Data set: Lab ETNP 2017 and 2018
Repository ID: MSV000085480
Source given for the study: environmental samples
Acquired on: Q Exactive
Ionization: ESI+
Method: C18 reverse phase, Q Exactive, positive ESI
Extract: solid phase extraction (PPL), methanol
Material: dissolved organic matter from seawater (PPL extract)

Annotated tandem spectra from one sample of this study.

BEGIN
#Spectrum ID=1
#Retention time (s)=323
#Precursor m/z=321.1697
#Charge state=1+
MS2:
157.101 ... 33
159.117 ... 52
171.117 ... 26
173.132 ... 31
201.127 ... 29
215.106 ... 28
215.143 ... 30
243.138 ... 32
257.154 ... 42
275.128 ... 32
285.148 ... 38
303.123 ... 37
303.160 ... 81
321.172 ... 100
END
No annotation.

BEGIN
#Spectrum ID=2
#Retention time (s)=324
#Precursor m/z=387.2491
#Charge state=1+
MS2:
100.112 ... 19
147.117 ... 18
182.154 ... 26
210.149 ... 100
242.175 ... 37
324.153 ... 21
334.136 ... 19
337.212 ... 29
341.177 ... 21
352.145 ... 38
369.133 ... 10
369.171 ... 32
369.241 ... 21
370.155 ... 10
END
C19H35N2O6+; most likely C19H34N2O6 as [M+H]+. No structure assigned.
Peak assignments: m/z 100.112 C6H14N+; m/z 147.117 C11H15+; m/z 182.154 C11H20NO+; m/z 210.149 C12H20NO2+ loss of C7H15NO4; m/z 242.175 C13H24NO3+ loss of C6H11NO3; m/z 337.212 C18H29N2O4+ loss of CH6O2

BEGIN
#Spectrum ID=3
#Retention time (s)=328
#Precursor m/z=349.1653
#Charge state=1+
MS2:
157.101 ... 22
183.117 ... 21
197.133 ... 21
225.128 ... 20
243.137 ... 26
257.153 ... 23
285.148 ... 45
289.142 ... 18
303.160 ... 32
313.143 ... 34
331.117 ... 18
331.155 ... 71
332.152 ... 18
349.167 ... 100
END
Not annotated.

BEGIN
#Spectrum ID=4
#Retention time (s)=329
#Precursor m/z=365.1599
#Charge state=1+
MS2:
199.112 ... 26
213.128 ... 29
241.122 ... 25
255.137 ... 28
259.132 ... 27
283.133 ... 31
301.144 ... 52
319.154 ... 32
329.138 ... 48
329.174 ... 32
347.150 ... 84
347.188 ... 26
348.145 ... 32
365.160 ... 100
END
The ion is C19H25O7+.
Peak assignments: m/z 199.112 C14H15O+ loss of C5H10O6; m/z 213.128 C15H17O+ loss of C4H8O6; m/z 241.122 C16H17O2+ loss of C3H8O5; m/z 255.137 C17H19O2+ loss of C2H6O5; m/z 259.132 C16H19O3+ loss of C3H6O4; m/z 283.133 C18H19O3+ loss of CH6O4; m/z 301.144 C18H21O4+ loss of CH2O2 + H2O; m/z 319.154 C18H23O5+ loss of CH2O2; m/z 329.138 C19H21O5+ loss of 2 H2O; m/z 347.150 C19H23O6+ loss of H2O; m/z 365.160 precursor

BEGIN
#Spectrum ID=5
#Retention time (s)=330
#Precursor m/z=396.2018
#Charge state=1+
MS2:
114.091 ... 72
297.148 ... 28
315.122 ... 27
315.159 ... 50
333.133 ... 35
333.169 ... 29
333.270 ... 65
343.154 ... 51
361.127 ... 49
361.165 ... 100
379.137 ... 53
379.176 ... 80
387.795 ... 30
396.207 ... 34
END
The ion is C20H30NO7+.
Peak assignments: m/z 297.148 C19H21O3+ loss of CH9NO4; m/z 315.122 C18H19O5+ loss of C2H11NO2; m/z 315.159 C19H23O4+ loss of CH7NO3; m/z 333.133 C18H21O6+ loss of C2H9NO; m/z 333.169 C19H25O5+ loss of CH5NO2; m/z 343.154 C20H23O5+ loss of 2 H2O + NH3; m/z 361.165 C20H25O6+ loss of H2O + NH3; m/z 379.176 C20H27O7+ loss of NH3

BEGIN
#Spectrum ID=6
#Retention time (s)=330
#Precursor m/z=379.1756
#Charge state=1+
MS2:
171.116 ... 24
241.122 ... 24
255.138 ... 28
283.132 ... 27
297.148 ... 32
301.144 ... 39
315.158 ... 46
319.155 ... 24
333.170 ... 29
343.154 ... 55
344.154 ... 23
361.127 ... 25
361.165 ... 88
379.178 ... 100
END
No confident match or formula.

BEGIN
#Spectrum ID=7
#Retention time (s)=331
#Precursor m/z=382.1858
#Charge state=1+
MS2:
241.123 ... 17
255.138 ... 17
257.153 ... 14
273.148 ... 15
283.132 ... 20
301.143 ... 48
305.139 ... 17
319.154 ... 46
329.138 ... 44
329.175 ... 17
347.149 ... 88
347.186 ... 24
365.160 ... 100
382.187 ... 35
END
The ion is C19H28NO7+.
Peak assignments: m/z 241.123 C16H17O2+ loss of C3H11NO5; m/z 255.138 C17H19O2+ loss of C2H9NO5; m/z 257.153 C17H21O2+ loss of C2H7NO5; m/z 273.148 C17H21O3+ loss of C2H7NO4; m/z 283.132 C18H19O3+ loss of CH9NO4; m/z 301.143 C18H21O4+ loss of CH7NO3; m/z 305.139 C17H21O5+ loss of C2H7NO2; m/z 319.154 C18H23O5+ loss of CH5NO2; m/z 329.138 C19H21O5+ loss of 2 H2O + NH3; m/z 347.149 C19H23O6+ loss of H2O + NH3; m/z 365.160 C19H25O7+ loss of NH3; m/z 382.187 precursor

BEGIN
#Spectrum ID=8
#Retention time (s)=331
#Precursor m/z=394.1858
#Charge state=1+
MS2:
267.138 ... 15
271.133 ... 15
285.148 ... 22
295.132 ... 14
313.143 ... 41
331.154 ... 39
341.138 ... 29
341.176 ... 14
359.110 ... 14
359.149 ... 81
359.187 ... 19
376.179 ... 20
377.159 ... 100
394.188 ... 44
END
C20H28NO7+; most likely C20H24O7 as [M+NH4]+. No structure assigned.
Peak assignments: m/z 267.138 C18H19O2+ loss of C2H9NO5; m/z 271.133 C17H19O3+ loss of C3H9NO4; m/z 285.148 C18H21O3+ loss of C2H7NO4; m/z 295.132 C19H19O3+ loss of CH9NO4; m/z 313.143 C19H21O4+ loss of CH7NO3; m/z 331.154 C19H23O5+ loss of CH5NO2; m/z 341.138 C20H21O5+ loss of 2 H2O + NH3; m/z 359.149 C20H23O6+ loss of H2O + NH3; m/z 377.159 C20H25O7+ loss of NH3; m/z 394.188 precursor

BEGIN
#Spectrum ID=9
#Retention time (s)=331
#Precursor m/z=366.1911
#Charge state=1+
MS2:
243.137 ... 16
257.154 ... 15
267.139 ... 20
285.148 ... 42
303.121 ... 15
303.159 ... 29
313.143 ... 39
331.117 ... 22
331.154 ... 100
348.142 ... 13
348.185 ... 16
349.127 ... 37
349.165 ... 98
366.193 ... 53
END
C19H28NO6+; most likely C19H24O6 as [M+NH4]+. No structure assigned.
Peak assignments: m/z 243.137 C16H19O2+ loss of C3H9NO4; m/z 257.154 C17H21O2+ loss of C2H7NO4; m/z 267.139 C18H19O2+ loss of CH9NO4; m/z 285.148 C18H21O3+ loss of CH7NO3; m/z 303.121 C17H19O5+ loss of C2H9NO; m/z 303.159 C18H23O4+ loss of CH5NO2; m/z 313.143 C19H21O4+ loss of 2 H2O + NH3; m/z 331.154 C19H23O5+ loss of H2O + NH3; m/z 349.165 C19H25O6+ loss of NH3; m/z 366.193 precursor

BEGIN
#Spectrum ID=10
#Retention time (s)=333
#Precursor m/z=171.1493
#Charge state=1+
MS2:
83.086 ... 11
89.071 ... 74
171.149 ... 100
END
C9H19N2O+; most likely C9H18N2O as [M+H]+. No structure assigned.
Ranked candidates for C9H18N2O [M+H]+: 8% 2-amino-N-cyclohexylpropanamide, CC(N)C(=O)NC1CCCCC1; 4% 2-(methylamino)-N-(1-methylcyclopentyl)acetamide, CNCC(=O)NC1(C)CCCC1; 4% 1-Cyclohexyl-3-ethylurea, CCNC(=O)NC1CCCCC1; 84% not listed
Peak assignments: m/z 83.086 C6H11+ loss of C3H8N2O; m/z 89.071 C3H9N2O+ loss of C6H10; m/z 171.149 precursor

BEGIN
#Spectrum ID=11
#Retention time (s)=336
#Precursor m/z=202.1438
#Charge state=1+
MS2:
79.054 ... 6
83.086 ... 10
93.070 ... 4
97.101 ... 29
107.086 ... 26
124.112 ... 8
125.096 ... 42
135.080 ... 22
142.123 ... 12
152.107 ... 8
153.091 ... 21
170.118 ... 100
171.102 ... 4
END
C10H20NO3+; most likely C10H19NO3 as [M+H]+. No structure assigned. Likely class: Fatty Acyls.
Ranked candidates for C10H19NO3 [M+H]+: 42% methyl 9-amino-9-oxononanoate, COC(=O)CCCCCCCC(N)=O; 3% 10-amino-10-oxodecanoic acid, NC(=O)CCCCCCCCC(=O)O; 3% 8-amino-3,6-dimethyl-8-oxooctanoic acid, CC(CCC(C)CC(=O)O)CC(N)=O; 52% not listed
Peak assignments: m/z 79.054 C6H7+ loss of C4H13NO3; m/z 83.086 C6H11+ loss of C4H9NO3; m/z 97.101 C7H13+ loss of C3H7NO3; m/z 107.086 C8H11+ loss of C2H9NO3; m/z 124.112 C8H14N+ loss of C2H6O3; m/z 125.096 C8H13O+ loss of C2H7NO2; m/z 135.080 C9H11O+ loss of CH9NO2; m/z 142.123 C8H16NO+ loss of C2H4O2; m/z 152.107 C9H14NO+ loss of CH6O2; m/z 153.091 C9H13O2+ loss of CH7NO; m/z 170.118 C9H16NO2+ loss of CH4O

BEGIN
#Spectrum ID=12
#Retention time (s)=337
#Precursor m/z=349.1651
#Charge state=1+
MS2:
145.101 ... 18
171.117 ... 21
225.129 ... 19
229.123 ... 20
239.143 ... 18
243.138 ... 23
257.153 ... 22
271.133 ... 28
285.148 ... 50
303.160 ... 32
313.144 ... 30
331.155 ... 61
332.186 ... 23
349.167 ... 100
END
Not annotated.

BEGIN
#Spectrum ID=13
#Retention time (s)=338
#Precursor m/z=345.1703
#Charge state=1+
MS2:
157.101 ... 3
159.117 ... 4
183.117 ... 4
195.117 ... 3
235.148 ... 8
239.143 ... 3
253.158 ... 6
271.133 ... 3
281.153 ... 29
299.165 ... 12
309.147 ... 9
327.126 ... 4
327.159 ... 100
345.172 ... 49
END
The ion is C20H25O5+.
Peak assignments: m/z 235.148 C18H19+ loss of C2H6O5; m/z 253.158 C18H21O+ loss of C2H4O4; m/z 281.153 C19H21O2+ loss of CH2O2 + H2O; m/z 299.165 C19H23O3+ loss of CH2O2; m/z 309.147 C20H21O3+ loss of 2 H2O; m/z 327.159 C20H23O4+ loss of H2O; m/z 345.172 precursor

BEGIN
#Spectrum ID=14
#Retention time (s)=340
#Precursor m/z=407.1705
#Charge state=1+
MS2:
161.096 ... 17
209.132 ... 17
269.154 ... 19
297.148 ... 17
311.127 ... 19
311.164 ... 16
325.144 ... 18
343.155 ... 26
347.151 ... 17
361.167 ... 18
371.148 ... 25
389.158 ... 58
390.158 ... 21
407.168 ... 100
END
No annotation.

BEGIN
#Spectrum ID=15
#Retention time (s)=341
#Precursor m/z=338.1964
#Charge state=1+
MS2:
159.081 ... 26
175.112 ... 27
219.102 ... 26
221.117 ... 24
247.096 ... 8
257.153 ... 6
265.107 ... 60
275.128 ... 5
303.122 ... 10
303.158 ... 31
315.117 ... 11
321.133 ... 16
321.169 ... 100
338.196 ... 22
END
The ion is C18H28NO5+.
Peak assignments: m/z 159.081 C11H11O+ loss of C7H17NO4; m/z 175.112 C12H15O+ loss of C6H13NO4; m/z 219.102 C13H15O3+ loss of C5H13NO2; m/z 221.117 C13H17O3+ loss of C5H11NO2; m/z 257.153 C17H21O2+ loss of CH7NO3; m/z 265.107 C14H17O5+ loss of C4H11N; m/z 275.128 C16H19O4+ loss of C2H9NO; m/z 303.158 C18H23O4+ loss of H2O + NH3; m/z 321.169 C18H25O5+ loss of NH3; m/z 338.196 precursor

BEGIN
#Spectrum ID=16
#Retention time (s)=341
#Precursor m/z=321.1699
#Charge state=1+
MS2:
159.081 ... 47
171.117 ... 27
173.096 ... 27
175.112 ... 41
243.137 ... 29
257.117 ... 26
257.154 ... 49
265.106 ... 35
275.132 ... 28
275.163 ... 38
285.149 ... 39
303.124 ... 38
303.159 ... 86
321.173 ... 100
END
Unassigned.

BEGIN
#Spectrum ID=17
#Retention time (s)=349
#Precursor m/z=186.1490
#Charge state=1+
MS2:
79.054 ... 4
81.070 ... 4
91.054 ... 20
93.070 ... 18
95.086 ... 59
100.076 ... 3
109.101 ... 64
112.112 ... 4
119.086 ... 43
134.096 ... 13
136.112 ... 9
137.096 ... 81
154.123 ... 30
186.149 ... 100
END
The ion is C10H20NO2+.
Peak assignments: m/z 79.054 C6H7+ loss of C4H13NO2; m/z 81.070 C6H9+ loss of C4H11NO2; m/z 91.054 C7H7+ loss of C3H13NO2; m/z 93.070 C7H9+ loss of C3H11NO2; m/z 95.086 C7H11+ loss of C3H9NO2; m/z 109.101 C8H13+ loss of C2H7NO2; m/z 112.112 C7H14N+ loss of C3H6O2; m/z 119.086 C9H11+ loss of CH9NO2; m/z 134.096 C9H12N+ loss of CH8O2; m/z 136.112 C9H14N+ loss of CH6O2; m/z 137.096 C9H13O+ loss of CH7NO; m/z 154.123 C9H16NO+ loss of CH4O; m/z 186.149 precursor

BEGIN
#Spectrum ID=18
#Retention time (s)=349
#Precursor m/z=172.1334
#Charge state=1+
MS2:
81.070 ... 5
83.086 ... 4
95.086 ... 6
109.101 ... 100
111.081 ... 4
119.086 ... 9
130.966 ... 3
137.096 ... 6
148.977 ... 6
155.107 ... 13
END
C9H18NO2+; most likely C9H14O2 as [M+NH4]+. No structure assigned.
Peak assignments: m/z 81.070 C6H9+ loss of C3H9NO2; m/z 83.086 C6H11+ loss of C3H7NO2; m/z 95.086 C7H11+ loss of C2H7NO2; m/z 109.101 C8H13+ loss of CH5NO2; m/z 111.081 C7H11O+ loss of C2H7NO; m/z 119.086 C9H11+ loss of 2 H2O + NH3; m/z 137.096 C9H13O+ loss of H2O + NH3; m/z 155.107 C9H15O2+ loss of NH3

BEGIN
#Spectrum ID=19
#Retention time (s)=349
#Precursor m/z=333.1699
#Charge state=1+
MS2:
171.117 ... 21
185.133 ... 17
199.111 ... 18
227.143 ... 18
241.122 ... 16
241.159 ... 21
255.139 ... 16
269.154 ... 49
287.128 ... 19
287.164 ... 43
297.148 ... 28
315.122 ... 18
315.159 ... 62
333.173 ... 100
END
Unassigned.

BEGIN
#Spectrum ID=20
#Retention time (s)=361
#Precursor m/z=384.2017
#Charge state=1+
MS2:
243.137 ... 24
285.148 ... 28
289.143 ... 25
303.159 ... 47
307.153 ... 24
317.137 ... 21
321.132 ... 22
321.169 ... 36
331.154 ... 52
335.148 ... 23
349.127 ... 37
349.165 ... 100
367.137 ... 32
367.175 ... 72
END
C19H30NO7+; most likely C19H26O7 as [M+NH4]+. No structure assigned.
Peak assignments: m/z 243.137 C16H19O2+ loss of C3H11NO5; m/z 285.148 C18H21O3+ loss of CH9NO4; m/z 289.143 C17H21O4+ loss of C2H9NO3; m/z 303.159 C18H23O4+ loss of CH7NO3; m/z 307.153 C17H23O5+ loss of C2H7NO2; m/z 321.132 C17H21O6+ loss of C2H9NO; m/z 321.169 C18H25O5+ loss of CH5NO2; m/z 331.154 C19H23O5+ loss of 2 H2O + NH3; m/z 335.148 C18H23O6+ loss of CH7NO; m/z 349.165 C19H25O6+ loss of H2O + NH3; m/z 367.175 C19H27O7+ loss of NH3

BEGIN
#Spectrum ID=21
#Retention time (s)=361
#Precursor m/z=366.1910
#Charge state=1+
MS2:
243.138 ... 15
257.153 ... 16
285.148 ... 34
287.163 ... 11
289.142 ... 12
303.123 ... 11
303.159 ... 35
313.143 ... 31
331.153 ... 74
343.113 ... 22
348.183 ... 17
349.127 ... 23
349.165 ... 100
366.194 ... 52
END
No confident match or formula.

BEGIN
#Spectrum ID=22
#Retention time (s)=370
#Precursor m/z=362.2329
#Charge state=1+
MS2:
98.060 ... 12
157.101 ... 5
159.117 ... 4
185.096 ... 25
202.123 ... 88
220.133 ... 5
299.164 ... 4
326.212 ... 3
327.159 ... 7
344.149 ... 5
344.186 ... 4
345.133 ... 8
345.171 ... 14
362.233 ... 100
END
The ion is C21H32NO4+.
Peak assignments: m/z 98.060 C5H8NO+; m/z 157.101 C12H13+; m/z 159.117 C12H15+; m/z 185.096 C13H13O+ loss of C8H19NO3; m/z 202.123 C13H16NO+ loss of C8H16O3; m/z 220.133 C13H18NO2+ loss of C8H14O2; m/z 299.164 C19H23O3+ loss of C2H9NO; m/z 362.233 precursor

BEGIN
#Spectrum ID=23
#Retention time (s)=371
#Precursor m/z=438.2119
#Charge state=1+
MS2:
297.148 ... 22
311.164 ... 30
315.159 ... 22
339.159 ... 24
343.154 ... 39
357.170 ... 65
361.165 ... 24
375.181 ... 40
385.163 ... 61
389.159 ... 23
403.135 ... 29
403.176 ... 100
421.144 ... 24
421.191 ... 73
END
C22H32NO8+; most likely C22H28O8 as [M+NH4]+. No structure assigned.
Peak assignments: m/z 297.148 C19H21O3+ loss of C3H11NO5; m/z 311.164 C20H23O3+ loss of C2H9NO5; m/z 315.159 C19H23O4+ loss of C3H9NO4; m/z 339.159 C21H23O4+ loss of CH9NO4; m/z 343.154 C20H23O5+ loss of C2H9NO3; m/z 357.170 C21H25O5+ loss of CH7NO3; m/z 361.165 C20H25O6+ loss of C2H7NO2; m/z 375.181 C21H27O6+ loss of CH5NO2; m/z 385.163 C22H25O6+ loss of 2 H2O + NH3; m/z 389.159 C21H25O7+ loss of CH7NO; m/z 403.176 C22H27O7+ loss of H2O + NH3

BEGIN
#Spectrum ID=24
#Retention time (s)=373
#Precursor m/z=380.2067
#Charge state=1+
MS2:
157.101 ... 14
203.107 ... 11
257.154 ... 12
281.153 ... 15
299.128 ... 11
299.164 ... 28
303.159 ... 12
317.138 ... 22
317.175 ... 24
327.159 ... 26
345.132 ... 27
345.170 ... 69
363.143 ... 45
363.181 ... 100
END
C20H30NO6+; most likely C20H26O6 as [M+NH4]+. No structure assigned.
Peak assignments: m/z 157.101 C12H13+; m/z 203.107 C13H15O2+ loss of C7H15NO4; m/z 257.154 C17H21O2+ loss of C3H9NO4; m/z 281.153 C19H21O2+ loss of CH9NO4; m/z 299.128 C18H19O4+ loss of C2H11NO2; m/z 299.164 C19H23O3+ loss of CH7NO3; m/z 303.159 C18H23O4+ loss of C2H7NO2; m/z 317.138 C18H21O5+ loss of C2H9NO; m/z 317.175 C19H25O4+ loss of CH5NO2; m/z 327.159 C20H23O4+ loss of 2 H2O + NH3; m/z 345.170 C20H25O5+ loss of H2O + NH3; m/z 363.181 C20H27O6+ loss of NH3

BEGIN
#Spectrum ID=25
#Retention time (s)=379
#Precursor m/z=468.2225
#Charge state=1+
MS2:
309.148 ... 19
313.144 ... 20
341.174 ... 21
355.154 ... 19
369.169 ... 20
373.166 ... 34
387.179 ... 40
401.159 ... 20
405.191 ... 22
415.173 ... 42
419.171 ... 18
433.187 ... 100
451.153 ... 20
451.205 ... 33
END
C23H34NO9+; most likely C23H30O9 as [M+NH4]+. No structure assigned.
Peak assignments: m/z 309.148 C20H21O3+ loss of C3H13NO6; m/z 341.174 C21H25O4+ loss of C2H9NO5; m/z 355.154 C21H23O5+ loss of C2H11NO4; m/z 369.169 C22H25O5+ loss of CH9NO4; m/z 373.166 C21H25O6+ loss of C2H9NO3; m/z 387.179 C22H27O6+ loss of CH7NO3; m/z 401.159 C22H25O7+ loss of CH9NO2; m/z 405.191 C22H29O7+ loss of CH5NO2; m/z 419.171 C22H27O8+ loss of CH7NO; m/z 433.187 C23H29O8+ loss of H2O + NH3

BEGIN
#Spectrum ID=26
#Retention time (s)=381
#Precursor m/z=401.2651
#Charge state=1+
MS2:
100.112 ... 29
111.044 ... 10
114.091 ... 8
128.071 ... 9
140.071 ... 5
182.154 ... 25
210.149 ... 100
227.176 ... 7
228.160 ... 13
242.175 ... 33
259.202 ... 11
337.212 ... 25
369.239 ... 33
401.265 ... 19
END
C20H37N2O6+; most likely C20H36N2O6 as [M+H]+. No structure assigned.
Ranked candidates for C20H36N2O6 [M+H]+: 24% COC(=O)CCCCC(=O)NCCCCCCNC(=O)CCCCC(=O)OC; 3% O=C(O)CCCCCC(=O)NCCCCCCNC(=O)CCCCCC(=O)O; 73% not listed
Peak assignments: m/z 100.112 C6H14N+; m/z 111.044 C6H7O2+; m/z 114.091 C6H12NO+; m/z 128.071 C6H10NO2+; m/z 140.071 C7H10NO2+; m/z 182.154 C11H20NO+; m/z 210.149 C12H20NO2+ loss of C8H17NO4; m/z 227.176 C12H23N2O2+ loss of C8H14O4; m/z 228.160 C12H22NO3+ loss of C8H15NO3; m/z 242.175 C13H24NO3+ loss of C7H13NO3; m/z 259.202 C13H27N2O3+ loss of C7H10O3; m/z 337.212 C18H29N2O4+ loss of C2H8O2; m/z 369.239 C19H33N2O5+ loss of CH4O; m/z 401.265 precursor

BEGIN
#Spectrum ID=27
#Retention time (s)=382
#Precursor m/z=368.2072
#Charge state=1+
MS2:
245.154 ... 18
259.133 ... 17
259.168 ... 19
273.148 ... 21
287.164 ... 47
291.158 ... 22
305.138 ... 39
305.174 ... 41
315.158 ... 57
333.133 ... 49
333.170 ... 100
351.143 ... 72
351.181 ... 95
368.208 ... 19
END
C19H30NO6+; most likely C19H26O6 as [M+NH4]+. No structure assigned.
Peak assignments: m/z 245.154 C16H21O2+ loss of C3H9NO4; m/z 259.133 C16H19O3+ loss of C3H11NO3; m/z 259.168 C17H23O2+ loss of C2H7NO4; m/z 273.148 C17H21O3+ loss of C2H9NO3; m/z 287.164 C18H23O3+ loss of CH7NO3; m/z 291.158 C17H23O4+ loss of C2H7NO2; m/z 305.138 C17H21O5+ loss of C2H9NO; m/z 305.174 C18H25O4+ loss of CH5NO2; m/z 315.158 C19H23O4+ loss of 2 H2O + NH3; m/z 333.170 C19H25O5+ loss of H2O + NH3; m/z 351.181 C19H27O6+ loss of NH3; m/z 368.208 precursor

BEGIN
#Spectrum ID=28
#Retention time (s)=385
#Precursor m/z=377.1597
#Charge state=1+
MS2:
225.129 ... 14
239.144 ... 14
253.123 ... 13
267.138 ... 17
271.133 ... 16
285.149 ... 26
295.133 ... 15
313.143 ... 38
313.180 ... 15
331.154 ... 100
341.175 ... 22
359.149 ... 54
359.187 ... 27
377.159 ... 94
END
The ion is C20H25O7+.
Peak assignments: m/z 253.123 C17H17O2+ loss of C3H8O5; m/z 267.138 C18H19O2+ loss of C2H6O5; m/z 271.133 C17H19O3+ loss of C3H6O4; m/z 285.149 C18H21O3+ loss of C2H4O4; m/z 295.133 C19H19O3+ loss of CH6O4; m/z 313.143 C19H21O4+ loss of CH2O2 + H2O; m/z 331.154 C19H23O5+ loss of CH2O2; m/z 359.149 C20H23O6+ loss of H2O; m/z 377.159 precursor

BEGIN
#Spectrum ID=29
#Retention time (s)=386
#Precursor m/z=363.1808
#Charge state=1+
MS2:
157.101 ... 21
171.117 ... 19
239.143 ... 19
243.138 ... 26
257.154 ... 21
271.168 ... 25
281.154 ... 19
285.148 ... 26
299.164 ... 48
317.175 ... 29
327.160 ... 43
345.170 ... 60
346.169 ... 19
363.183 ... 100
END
No confident match or formula.

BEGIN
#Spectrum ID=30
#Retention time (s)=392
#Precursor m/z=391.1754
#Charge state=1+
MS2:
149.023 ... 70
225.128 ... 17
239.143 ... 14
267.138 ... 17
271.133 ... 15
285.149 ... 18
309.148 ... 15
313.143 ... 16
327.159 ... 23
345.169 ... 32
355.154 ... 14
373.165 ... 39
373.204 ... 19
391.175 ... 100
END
The ion is C21H27O7+.
Peak assignments: m/z 149.023 C8H5O3+; m/z 225.128 C16H17O+ loss of C5H10O6; m/z 239.143 C17H19O+ loss of C4H8O6; m/z 267.138 C18H19O2+ loss of C3H8O5; m/z 271.133 C17H19O3+ loss of C4H8O4; m/z 285.149 C18H21O3+ loss of C3H6O4; m/z 309.148 C20H21O3+ loss of CH6O4; m/z 313.143 C19H21O4+ loss of C2H6O3; m/z 327.159 C20H23O4+ loss of CH2O2 + H2O; m/z 345.169 C20H25O5+ loss of CH2O2; m/z 355.154 C21H23O5+ loss of 2 H2O; m/z 373.165 C21H25O6+ loss of H2O; m/z 391.175 precursor

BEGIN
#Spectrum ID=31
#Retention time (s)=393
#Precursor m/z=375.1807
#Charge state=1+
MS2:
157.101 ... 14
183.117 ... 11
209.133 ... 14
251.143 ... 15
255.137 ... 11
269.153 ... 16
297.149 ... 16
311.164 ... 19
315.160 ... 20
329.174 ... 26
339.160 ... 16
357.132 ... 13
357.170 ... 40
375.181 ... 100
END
The ion is C21H27O6+.
Peak assignments: m/z 157.101 C12H13+; m/z 183.117 C14H15+ loss of C7H12O6; m/z 209.133 C16H17+ loss of C5H10O6; m/z 251.143 C18H19O+ loss of C3H8O5; m/z 255.137 C17H19O2+ loss of C4H8O4; m/z 269.153 C18H21O2+ loss of C3H6O4; m/z 297.149 C19H21O3+ loss of C2H6O3; m/z 311.164 C20H23O3+ loss of CH2O2 + H2O; m/z 315.160 C19H23O4+ loss of C2H4O2; m/z 329.174 C20H25O4+ loss of CH2O2; m/z 339.160 C21H23O4+ loss of 2 H2O; m/z 357.170 C21H25O5+ loss of H2O; m/z 375.181 precursor

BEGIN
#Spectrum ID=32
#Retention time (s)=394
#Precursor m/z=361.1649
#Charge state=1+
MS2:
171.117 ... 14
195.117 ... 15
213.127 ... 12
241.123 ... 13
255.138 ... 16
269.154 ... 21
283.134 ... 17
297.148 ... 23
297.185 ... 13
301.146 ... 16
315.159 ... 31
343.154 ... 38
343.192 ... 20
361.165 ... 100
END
The ion is C20H25O6+.
Peak assignments: m/z 171.117 C13H15+ loss of C7H10O6; m/z 195.117 C15H15+ loss of C5H10O6; m/z 213.127 C15H17O+ loss of C5H8O5; m/z 241.123 C16H17O2+ loss of C4H8O4; m/z 255.138 C17H19O2+ loss of C3H6O4; m/z 269.154 C18H21O2+ loss of C2H4O4; m/z 283.134 C18H19O3+ loss of C2H6O3; m/z 297.148 C19H21O3+ loss of CH2O2 + H2O; m/z 315.159 C19H23O4+ loss of CH2O2; m/z 343.154 C20H23O5+ loss of H2O; m/z 361.165 precursor

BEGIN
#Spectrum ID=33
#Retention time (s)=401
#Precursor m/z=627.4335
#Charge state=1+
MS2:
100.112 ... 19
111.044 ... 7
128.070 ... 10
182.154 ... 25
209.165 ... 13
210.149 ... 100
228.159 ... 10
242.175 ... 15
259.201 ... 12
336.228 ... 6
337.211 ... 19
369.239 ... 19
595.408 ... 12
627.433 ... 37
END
C32H59N4O8+; most likely C32H58N4O8 as [M+H]+. No structure assigned. Likely class: Fatty Acyls.
Peak assignments: m/z 100.112 C6H14N+; m/z 111.044 C6H7O2+; m/z 128.070 C6H10NO2+; m/z 182.154 C11H20NO+; m/z 209.165 C12H21N2O+; m/z 210.149 C12H20NO2+; m/z 228.159 C12H22NO3+; m/z 242.175 C13H24NO3+; m/z 259.201 C13H27N2O3+; m/z 336.228 C18H30N3O3+; m/z 337.211 C18H29N2O4+; m/z 369.239 C19H33N2O5+; m/z 595.408 C31H55N4O7+ loss of CH4O; m/z 627.433 precursor
